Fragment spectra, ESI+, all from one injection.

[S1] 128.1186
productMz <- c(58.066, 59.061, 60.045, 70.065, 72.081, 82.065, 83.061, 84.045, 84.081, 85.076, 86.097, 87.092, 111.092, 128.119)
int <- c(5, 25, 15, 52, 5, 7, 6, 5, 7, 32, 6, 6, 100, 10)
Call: The ion is C6H14N3+. Estimated probability 1.00. tR 6.8 min.
Fragment ions: 58.066 C3H8N+ (C3H6N2 lost); 59.061 C2H7N2+ (C4H7N lost); 70.065 C4H8N+ (C2H6N2 lost); 72.081 C4H10N+ (C2H4N2 lost); 82.065 C5H8N+ (CH6N2 lost); 83.061 C4H7N2+ (C2H7N lost); 84.081 C5H10N+ (CH4N2 lost); 85.076 C4H9N2+ (C2H5N lost); 86.097 C5H12N+ (CH2N2 lost); 87.092 C4H11N2+ (C2H3N lost); 111.092 C6H11N2+ (NH3 lost); 128.119 C6H14N3+ (precursor)
Chance of each structure for C6H13N3 [M+H]+: 2-(2-methyl-4,5-dihydroimidazol-1-yl)ethanamine, CC1=NCCN1CCN 10%; none of these 90%

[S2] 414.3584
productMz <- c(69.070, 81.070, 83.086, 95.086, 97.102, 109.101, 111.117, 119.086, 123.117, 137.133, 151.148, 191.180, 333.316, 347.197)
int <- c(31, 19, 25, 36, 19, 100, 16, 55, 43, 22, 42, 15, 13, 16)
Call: The ion is C24H48NO4+. Estimated probability 1.00. tR 6.3 min.
Fragment ions: 69.070 C5H9+; 81.070 C6H9+; 83.086 C6H11+; 95.086 C7H11+; 97.102 C7H13+; 109.101 C8H13+; 111.117 C8H15+; 119.086 C9H11+; 123.117 C9H15+; 137.133 C10H17+; 151.148 C11H19+; 191.180 C14H23+; 333.316 C23H41O+ (CH7NO3 lost)

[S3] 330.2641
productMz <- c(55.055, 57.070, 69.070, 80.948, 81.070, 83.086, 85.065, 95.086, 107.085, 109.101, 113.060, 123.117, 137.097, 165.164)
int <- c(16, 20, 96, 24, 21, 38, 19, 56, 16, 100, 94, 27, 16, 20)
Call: C18H36NO4+; most likely C18H32O4 as [M+NH4]+. No structure assigned. Estimated probability 0.94. tR 5.8 min.
Fragment ions: 55.055 C4H7+; 57.070 C4H9+; 69.070 C5H9+; 81.070 C6H9+; 83.086 C6H11+; 85.065 C5H9O+; 95.086 C7H11+; 107.085 C8H11+; 109.101 C8H13+; 113.060 C6H9O2+; 123.117 C9H15+; 165.164 C12H21+

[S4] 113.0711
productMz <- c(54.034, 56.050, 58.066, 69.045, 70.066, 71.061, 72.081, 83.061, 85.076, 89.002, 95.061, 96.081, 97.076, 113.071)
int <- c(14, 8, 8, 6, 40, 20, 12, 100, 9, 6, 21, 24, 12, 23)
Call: C5H9N2O+; most likely C5H8N2O as [M+H]+. No structure assigned. Estimated probability 0.77. tR 7.1 min.
Fragment ions: 54.034 C3H4N+ (C2H5NO lost); 56.050 C3H6N+ (C2H3NO lost); 58.066 C3H8N+ (C2HNO lost); 69.045 C3H5N2+ (C2H4O lost); 70.066 C4H8N+ (HNCO lost); 71.061 C3H7N2+ (C2H2O lost); 83.061 C4H7N2+ (CH2O lost); 85.076 C4H9N2+ (CO lost); 95.061 C5H7N2+ (H2O lost); 113.071 C5H9N2O+ (precursor)

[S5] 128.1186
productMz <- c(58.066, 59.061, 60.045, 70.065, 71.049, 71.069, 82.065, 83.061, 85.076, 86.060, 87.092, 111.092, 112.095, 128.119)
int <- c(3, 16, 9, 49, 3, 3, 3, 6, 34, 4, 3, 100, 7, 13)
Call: The ion is C6H14N3+. Estimated probability 1.00. tR 6.9 min.
Fragment ions: 59.061 C2H7N2+ (C4H7N lost); 70.065 C4H8N+ (C2H6N2 lost); 83.061 C4H7N2+ (C2H7N lost); 85.076 C4H9N2+ (C2H5N lost); 111.092 C6H11N2+ (NH3 lost); 128.119 C6H14N3+ (precursor)
Chance of each structure for C6H13N3 [M+H]+: 2-(2-methyl-4,5-dihydroimidazol-1-yl)ethanamine, CC1=NCCN1CCN 10%; none of these 90%

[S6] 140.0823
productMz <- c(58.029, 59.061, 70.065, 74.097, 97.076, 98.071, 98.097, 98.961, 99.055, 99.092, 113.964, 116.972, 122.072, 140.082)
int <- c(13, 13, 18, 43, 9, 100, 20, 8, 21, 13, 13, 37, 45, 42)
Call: C6H10N3O+; most likely C6H9N3O as [M+H]+. No structure assigned. Estimated probability 0.91. tR 7.0 min.
Fragment ions: 58.029 C2H4NO+ (C4H6N2 lost); 59.061 C2H7N2+ (C4H3NO lost); 70.065 C4H8N+ (C2H2N2O lost); 97.076 C5H9N2+ (HNCO lost); 98.071 C4H8N3+ (C2H2O lost); 99.055 C4H7N2O+ (C2H3N lost); 122.072 C6H8N3+ (H2O lost); 140.082 C6H10N3O+ (precursor)

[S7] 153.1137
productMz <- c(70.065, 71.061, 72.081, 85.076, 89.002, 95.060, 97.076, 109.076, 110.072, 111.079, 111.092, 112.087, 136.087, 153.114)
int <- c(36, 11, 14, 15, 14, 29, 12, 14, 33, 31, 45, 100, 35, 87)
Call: The ion is C7H13N4+. Estimated probability 1.00. tR 7.0 min.
Fragment ions: 70.065 C4H8N+ (C3H5N3 lost); 71.061 C3H7N2+ (C4H6N2 lost); 72.081 C4H10N+ (C3H3N3 lost); 85.076 C4H9N2+ (C3H4N2 lost); 95.060 C5H7N2+ (C2H6N2 lost); 97.076 C5H9N2+ (C2H4N2 lost); 109.076 C6H9N2+ (CH4N2 lost); 110.072 C5H8N3+ (C2H5N lost); 111.092 C6H11N2+ (CH2N2 lost); 112.087 C5H10N3+ (C2H3N lost); 136.087 C7H10N3+ (NH3 lost); 153.114 C7H13N4+ (precursor)

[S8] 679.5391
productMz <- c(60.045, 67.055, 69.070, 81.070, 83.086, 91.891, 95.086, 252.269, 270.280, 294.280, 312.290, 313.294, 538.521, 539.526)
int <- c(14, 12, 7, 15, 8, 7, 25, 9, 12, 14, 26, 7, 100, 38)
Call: C36H76N2O7P+; most likely C36H75N2O7P as [M+H]+. No structure assigned. Estimated probability 0.94. tR 6.5 min.
Fragment ions: 60.045 C2H6NO+; 67.055 C5H7+; 69.070 C5H9+; 81.070 C6H9+; 83.086 C6H11+; 95.086 C7H11+; 252.269 C17H34N+; 270.280 C17H36NO+; 294.280 C19H36NO+; 312.290 C19H38NO2+; 538.521 C34H68NO3+

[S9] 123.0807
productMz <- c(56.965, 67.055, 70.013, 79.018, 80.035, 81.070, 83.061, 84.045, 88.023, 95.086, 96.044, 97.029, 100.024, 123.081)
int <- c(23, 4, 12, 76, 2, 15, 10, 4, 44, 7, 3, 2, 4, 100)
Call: C8H11O+; most likely C8H10O as [M+H]+. No structure assigned. Estimated probability 0.99. tR 5.5 min.
Fragment ions: 67.055 C5H7+ (C3H4O lost); 79.018 C5H3O+ (C3H8 lost); 81.070 C6H9+ (C2H2O lost); 95.086 C7H11+ (CO lost)

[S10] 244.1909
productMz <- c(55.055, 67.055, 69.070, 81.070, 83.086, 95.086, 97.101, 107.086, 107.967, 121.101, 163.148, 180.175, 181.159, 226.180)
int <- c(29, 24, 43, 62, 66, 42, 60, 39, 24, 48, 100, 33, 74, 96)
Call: The ion is C13H26NO3+. Likely class: Fatty Acyls. Estimated probability 1.00. tR 6.9 min.
Fragment ions: 55.055 C4H7+; 67.055 C5H7+; 69.070 C5H9+; 81.070 C6H9+; 83.086 C6H11+; 95.086 C7H11+; 97.101 C7H13+; 107.086 C8H11+; 163.148 C12H19+ (CH7NO3 lost); 180.175 C12H22N+ (CH2O2 + H2O lost); 181.159 C12H21O+ (CH5NO2 lost); 226.180 C13H24NO2+ (H2O lost)

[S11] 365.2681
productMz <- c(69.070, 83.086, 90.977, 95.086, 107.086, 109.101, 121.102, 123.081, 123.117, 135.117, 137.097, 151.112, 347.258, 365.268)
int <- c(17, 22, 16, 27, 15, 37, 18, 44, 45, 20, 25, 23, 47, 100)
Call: The ion is C22H37O4+. Estimated probability 1.00. tR 5.5 min.
Fragment ions: 69.070 C5H9+; 83.086 C6H11+; 95.086 C7H11+; 107.086 C8H11+; 109.101 C8H13+; 123.117 C9H15+; 135.117 C10H15+; 151.112 C10H15O+; 347.258 C22H35O3+ (H2O lost); 365.268 C22H37O4+ (precursor)

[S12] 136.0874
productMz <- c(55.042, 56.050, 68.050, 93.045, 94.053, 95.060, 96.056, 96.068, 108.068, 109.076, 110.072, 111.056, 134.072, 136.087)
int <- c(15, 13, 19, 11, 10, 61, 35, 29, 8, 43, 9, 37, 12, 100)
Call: The ion is C7H10N3+. Estimated probability 0.94. tR 7.1 min.
Fragment ions: 56.050 C3H6N+ (C4H4N2 lost); 68.050 C4H6N+ (C3H4N2 lost); 93.045 C5H5N2+ (C2H5N lost); 94.053 C5H6N2+•; 95.060 C5H7N2+ (C2H3N lost); 96.056 C4H6N3+ (C3H4 lost); 108.068 C6H8N2+•; 109.076 C6H9N2+ (HCN lost); 110.072 C5H8N3+ (C2H2 lost); 136.087 C7H10N3+ (precursor)

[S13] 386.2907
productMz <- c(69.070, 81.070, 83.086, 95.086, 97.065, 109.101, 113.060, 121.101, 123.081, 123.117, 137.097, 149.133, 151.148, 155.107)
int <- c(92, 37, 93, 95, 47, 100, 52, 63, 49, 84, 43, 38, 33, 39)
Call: C21H40NO5+; most likely C21H36O5 as [M+NH4]+. No structure assigned. Estimated probability 0.83. tR 5.4 min.
Fragment ions: 69.070 C5H9+; 81.070 C6H9+; 83.086 C6H11+; 95.086 C7H11+; 97.065 C6H9O+; 109.101 C8H13+; 113.060 C6H9O2+; 123.117 C9H15+; 149.133 C11H17+; 151.148 C11H19+; 155.107 C9H15O2+

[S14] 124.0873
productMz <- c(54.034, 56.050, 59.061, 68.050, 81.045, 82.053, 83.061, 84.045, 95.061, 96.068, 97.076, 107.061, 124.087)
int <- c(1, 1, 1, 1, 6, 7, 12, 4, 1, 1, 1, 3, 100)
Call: The ion is C6H10N3+. Estimated probability 1.00. tR 7.0 min.
Fragment ions: 54.034 C3H4N+ (C3H6N2 lost); 56.050 C3H6N+ (C3H4N2 lost); 59.061 C2H7N2+ (C4H3N lost); 68.050 C4H6N+ (C2H4N2 lost); 81.045 C4H5N2+ (C2H5N lost); 83.061 C4H7N2+ (C2H3N lost); 95.061 C5H7N2+ (CH3N lost); 97.076 C5H9N2+ (HCN lost); 107.061 C6H7N2+ (NH3 lost); 124.087 C6H10N3+ (precursor)

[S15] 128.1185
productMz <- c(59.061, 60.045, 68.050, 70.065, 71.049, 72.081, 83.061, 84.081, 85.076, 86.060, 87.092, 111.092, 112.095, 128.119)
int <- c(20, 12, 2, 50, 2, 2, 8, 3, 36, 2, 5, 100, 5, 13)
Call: The ion is C6H14N3+. Estimated probability 1.00. tR 7.1 min.
Fragment ions: 59.061 C2H7N2+ (C4H7N lost); 70.065 C4H8N+ (C2H6N2 lost); 83.061 C4H7N2+ (C2H7N lost); 85.076 C4H9N2+ (C2H5N lost); 87.092 C4H11N2+ (C2H3N lost); 111.092 C6H11N2+ (NH3 lost); 128.119 C6H14N3+ (precursor)
Chance of each structure for C6H13N3 [M+H]+: 2-(2-methyl-4,5-dihydroimidazol-1-yl)ethanamine, CC1=NCCN1CCN 10%; none of these 90%

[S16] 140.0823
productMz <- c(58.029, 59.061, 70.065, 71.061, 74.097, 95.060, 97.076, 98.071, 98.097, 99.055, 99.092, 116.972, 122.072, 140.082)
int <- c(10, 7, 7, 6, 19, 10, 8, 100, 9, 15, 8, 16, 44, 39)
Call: C6H10N3O+; most likely C6H9N3O as [M+H]+. No structure assigned. Estimated probability 0.85. tR 7.1 min.
Fragment ions: 58.029 C2H4NO+ (C4H6N2 lost); 59.061 C2H7N2+ (C4H3NO lost); 70.065 C4H8N+ (C2H2N2O lost); 71.061 C3H7N2+ (C3H3NO lost); 95.060 C5H7N2+ (CH3NO lost); 97.076 C5H9N2+ (HNCO lost); 98.071 C4H8N3+ (C2H2O lost); 99.055 C4H7N2O+ (C2H3N lost); 122.072 C6H8N3+ (H2O lost); 140.082 C6H10N3O+ (precursor)

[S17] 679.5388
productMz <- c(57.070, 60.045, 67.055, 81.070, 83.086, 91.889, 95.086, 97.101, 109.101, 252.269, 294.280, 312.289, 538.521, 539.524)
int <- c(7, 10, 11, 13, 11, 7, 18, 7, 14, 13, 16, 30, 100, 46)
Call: C36H76N2O7P+; most likely C36H75N2O7P as [M+H]+. No structure assigned. Estimated probability 0.97. tR 6.1 min.
Fragment ions: 57.070 C4H9+; 60.045 C2H6NO+; 67.055 C5H7+; 81.070 C6H9+; 83.086 C6H11+; 95.086 C7H11+; 97.101 C7H13+; 109.101 C8H13+; 252.269 C17H34N+; 294.280 C19H36NO+; 312.289 C19H38NO2+; 538.521 C34H68NO3+

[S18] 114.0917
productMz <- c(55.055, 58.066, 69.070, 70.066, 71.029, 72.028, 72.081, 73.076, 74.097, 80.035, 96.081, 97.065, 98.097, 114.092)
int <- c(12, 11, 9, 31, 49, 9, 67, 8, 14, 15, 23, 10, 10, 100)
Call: The ion is C6H12NO+. Estimated probability 1.00. tR 6.2 min.
Fragment ions: 55.055 C4H7+ (C2H5NO lost); 58.066 C3H8N+ (C3H4O lost); 69.070 C5H9+ (CH3NO lost); 70.066 C4H8N+ (C2H4O lost); 72.081 C4H10N+ (C2H2O lost); 96.081 C6H10N+ (H2O lost); 97.065 C6H9O+ (NH3 lost); 114.092 C6H12NO+ (precursor)

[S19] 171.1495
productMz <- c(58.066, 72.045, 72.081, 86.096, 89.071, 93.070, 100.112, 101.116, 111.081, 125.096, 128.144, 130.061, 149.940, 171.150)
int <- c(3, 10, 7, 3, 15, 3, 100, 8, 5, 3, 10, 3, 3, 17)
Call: C9H19N2O+; most likely C9H18N2O as [M+H]+. No structure assigned. Estimated probability 0.91. tR 6.6 min.
Fragment ions: 72.045 C3H6NO+ (C6H13N lost); 72.081 C4H10N+ (C5H9NO lost); 89.071 C3H9N2O+ (C6H10 lost); 100.112 C6H14N+ (C3H5NO lost); 111.081 C7H11O+ (C2H8N2 lost); 128.144 C8H18N+ (HNCO lost); 171.150 C9H19N2O+ (precursor)
Chance of each structure for C9H18N2O [M+H]+: 3-amino-N-cyclohexylpropanamide, NCCC(=O)NC1CCCCC1 4%; 1-Cyclohexyl-3-ethylurea, CCNC(=O)NC1CCCCC1 4%; 2-amino-N-cyclohexylpropanamide, CC(N)C(=O)NC1CCCCC1 3%; none of these 89%

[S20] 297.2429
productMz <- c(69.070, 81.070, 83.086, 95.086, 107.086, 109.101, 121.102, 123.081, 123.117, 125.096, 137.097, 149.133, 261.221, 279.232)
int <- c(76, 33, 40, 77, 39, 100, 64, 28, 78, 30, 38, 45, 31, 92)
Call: The ion is C18H33O3+. Estimated probability 1.00. tR 5.5 min.
Fragment ions: 69.070 C5H9+; 81.070 C6H9+; 83.086 C6H11+; 95.086 C7H11+; 107.086 C8H11+; 109.101 C8H13+; 123.117 C9H15+; 125.096 C8H13O+; 149.133 C11H17+; 261.221 C18H29O+ (2 H2O lost); 279.232 C18H31O2+ (H2O lost)

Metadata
Source: Mus musculus
Acquired on: Q Exactive
Study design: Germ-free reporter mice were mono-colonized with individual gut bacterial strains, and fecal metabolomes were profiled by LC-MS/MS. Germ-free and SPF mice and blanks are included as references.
Material: feces
Treatment: mono-colonized with Bacteroides fragilis
Project: Mono-Colonized GF Reporter Mice
